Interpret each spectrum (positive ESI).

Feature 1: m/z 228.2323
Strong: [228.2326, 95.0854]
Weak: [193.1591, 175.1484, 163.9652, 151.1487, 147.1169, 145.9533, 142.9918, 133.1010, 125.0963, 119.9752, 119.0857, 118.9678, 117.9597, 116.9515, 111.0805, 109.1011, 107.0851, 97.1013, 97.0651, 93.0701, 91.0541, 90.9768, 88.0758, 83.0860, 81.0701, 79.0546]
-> Likely formula C14H29NO ([M+H]+, ion C14H30NO+). Confidence 0.94. Retention 10.8 min.
Chance of each structure for C14H29NO [M+H]+: 17% Tetradecanamide, CCCCCCCCCCCCCC(N)=O | 4% NN-Dimethyllauramide, CCCCCCCCCCCC(=O)N(C)C | 79% other
Peak assignments: 79.0546: C6H7+ | 81.0701: C6H9+ | 83.0860: C6H11+ | 88.0758: C4H10NO+ | 93.0701: C7H9+ | 95.0854: C7H11+ | 97.0651: C6H9O+ | 97.1013: C7H13+ | 107.0851: C8H11+ | 109.1011: C8H13+ | 111.0805: C7H11O+ | 125.0963: C8H13O+ | 151.1487: C11H19+ loss of C3H11NO | 228.2326: C14H30NO+ (precursor)

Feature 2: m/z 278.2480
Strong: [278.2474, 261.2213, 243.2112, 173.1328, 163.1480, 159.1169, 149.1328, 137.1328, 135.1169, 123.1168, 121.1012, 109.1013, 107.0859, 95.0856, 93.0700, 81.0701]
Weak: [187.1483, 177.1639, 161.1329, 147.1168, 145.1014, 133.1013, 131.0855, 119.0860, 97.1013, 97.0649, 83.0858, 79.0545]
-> Ion formula C18H32NO+; adduct and structure open. Confidence 0.96. Retention 10.8 min.
Peak assignments: 79.0545: C6H7+ | 81.0701: C6H9+ | 83.0858: C6H11+ | 93.0700: C7H9+ | 95.0856: C7H11+ | 97.0649: C6H9O+ | 97.1013: C7H13+ | 107.0859: C8H11+ | 109.1013: C8H13+ | 119.0860: C9H11+ | 121.1012: C9H13+ | 123.1168: C9H15+ | 131.0855: C10H11+ | 133.1013: C10H13+ | 135.1169: C10H15+ | 137.1328: C10H17+ | 145.1014: C11H13+ | 147.1168: C11H15+ | 149.1328: C11H17+ | 161.1329: C12H17+ | 163.1480: C12H19+ | 177.1639: C13H21+ | 243.2112: C18H27+ loss of H2O + NH3 | 261.2213: C18H29O+ loss of NH3 | 278.2474: C18H32NO+ (precursor)

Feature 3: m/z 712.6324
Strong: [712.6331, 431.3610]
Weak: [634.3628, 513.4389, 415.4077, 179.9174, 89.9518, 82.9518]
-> No annotation. Retention 10.8 min.

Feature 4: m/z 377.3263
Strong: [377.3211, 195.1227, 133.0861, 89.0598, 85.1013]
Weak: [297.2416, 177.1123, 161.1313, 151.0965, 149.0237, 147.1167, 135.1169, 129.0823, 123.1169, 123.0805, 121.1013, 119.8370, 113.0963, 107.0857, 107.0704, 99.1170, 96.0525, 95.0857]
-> Ion formula C21H45O5+; adduct and structure open. Confidence 1.00. Retention 10.9 min.
Peak assignments: 85.1013: C6H13+ | 95.0857: C7H11+ | 107.0704: C4H11O3+ | 107.0857: C8H11+ | 123.0805: C8H11O+ | 123.1169: C9H15+ | 135.1169: C10H15+ | 147.1167: C11H15+ | 151.0965: C6H15O4+ | 195.1227: C8H19O5+

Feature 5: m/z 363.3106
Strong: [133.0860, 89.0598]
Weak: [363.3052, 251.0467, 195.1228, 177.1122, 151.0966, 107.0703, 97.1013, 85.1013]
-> Ion formula C20H43O5+; adduct and structure open. Likely class: Organooxygen compounds. Confidence 1.00. Retention 10.9 min.
Peak assignments: 85.1013: C6H13+ | 107.0703: C4H11O3+ | 151.0966: C6H15O4+ | 195.1228: C8H19O5+

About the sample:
Source given for the study: environmental samples
Instrument: Q Exactive
Material: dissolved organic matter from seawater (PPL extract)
Extract: solid phase extraction (PPL), methanol
Method: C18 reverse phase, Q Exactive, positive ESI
Dataset: Lab ETNP 2017 and 2018
Accession: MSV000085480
